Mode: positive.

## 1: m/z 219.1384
very strong (60-100%): m/z 109.0650 [C7H9O+] 219.1392 [C14H19O2+ precursor]
strong (25-60%): m/z 163.0755 [C10H11O2+ (C4H8 lost)] 191.1431 [C13H19O+ (CO lost)] 201.1280 [C14H17O+ (H2O lost)]
medium (5-25%): m/z 83.0495 [C5H7O+] 133.1019 [C10H13+ (C4H6O2 lost)] 135.0807 [C9H11O+ (C5H8O lost)] 172.9525 173.1328 [C13H17+ (CH2O2 lost)]
Composition C14H19O2+; not identified further. RT 520 s.

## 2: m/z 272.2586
very strong (60-100%): m/z 254.2480 [C16H32NO+ (H2O lost)]
strong (25-60%): m/z 272.2589 [C16H34NO2+ precursor]
medium (5-25%): m/z 86.0602 [C4H8NO+] 100.0758 [C5H10NO+]
weak (0-5%): m/z 104.0699 118.0857 195.1378 255.1588
C16H34NO2+; most likely C16H33NO2 as [M+H]+. No structure assigned. RT 548 s.
Ranked candidates for C16H33NO2 [M+H]+: CCCCCCCCCCCCN1CCOC(O)C1 (in silico) 0.11; none of these 0.89

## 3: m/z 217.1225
very strong (60-100%): m/z 111.0442 [C6H7O2+] 171.1169 [C13H15+ (CH2O2 lost)]
strong (25-60%): m/z 157.1013 [C12H13+ (C2H4O2 lost)] 189.1276 [C13H17O+ (CO lost)] 199.1118 [C14H15O+ (H2O lost)] 217.1227 [C14H17O2+ precursor]
medium (5-25%): m/z 83.0493 [C5H7O+] 131.0855 [C10H11+ (C4H6O2 lost)] 156.0935 [C12H12+•] 175.1119 [C12H15O+ (C2H2O lost)]
Composition C14H17O2+; not identified further. RT 538 s.

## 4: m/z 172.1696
very strong (60-100%): m/z 172.1696 [C10H22NO+ precursor]
medium (5-25%): m/z 88.0758 [C4H10NO+ (C6H12 lost)] 102.0914 [C5H12NO+ (C5H10 lost)] 148.9771
weak (0-5%): m/z 89.9400 95.0855 [C7H11+ (C3H11NO lost)] 107.9503 116.1070 [C6H14NO+ (C4H8 lost)] 125.9608 130.9665
C10H22NO+; most likely C10H21NO as [M+H]+. No structure assigned. RT 544 s.
Ranked candidates for C10H21NO [M+H]+: Decanamide, CCCCCCCCCC(N)=O 0.12; N,N-Dimethyloctanamide, CCCCCCCC(=O)N(C)C 0.07; none of these 0.81

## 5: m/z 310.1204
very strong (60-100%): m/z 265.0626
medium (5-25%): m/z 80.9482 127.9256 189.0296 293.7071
No confident match or formula. RT 551 s.

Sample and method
Source given for the study: environmental samples
Acquired on: Q Exactive
Preparation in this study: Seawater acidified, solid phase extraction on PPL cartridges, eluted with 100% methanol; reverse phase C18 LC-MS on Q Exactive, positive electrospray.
Extract: solid phase extraction (PPL), methanol
Method: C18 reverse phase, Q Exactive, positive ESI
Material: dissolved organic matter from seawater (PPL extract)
Title: Lab ETNP 2017 and 2018
Repository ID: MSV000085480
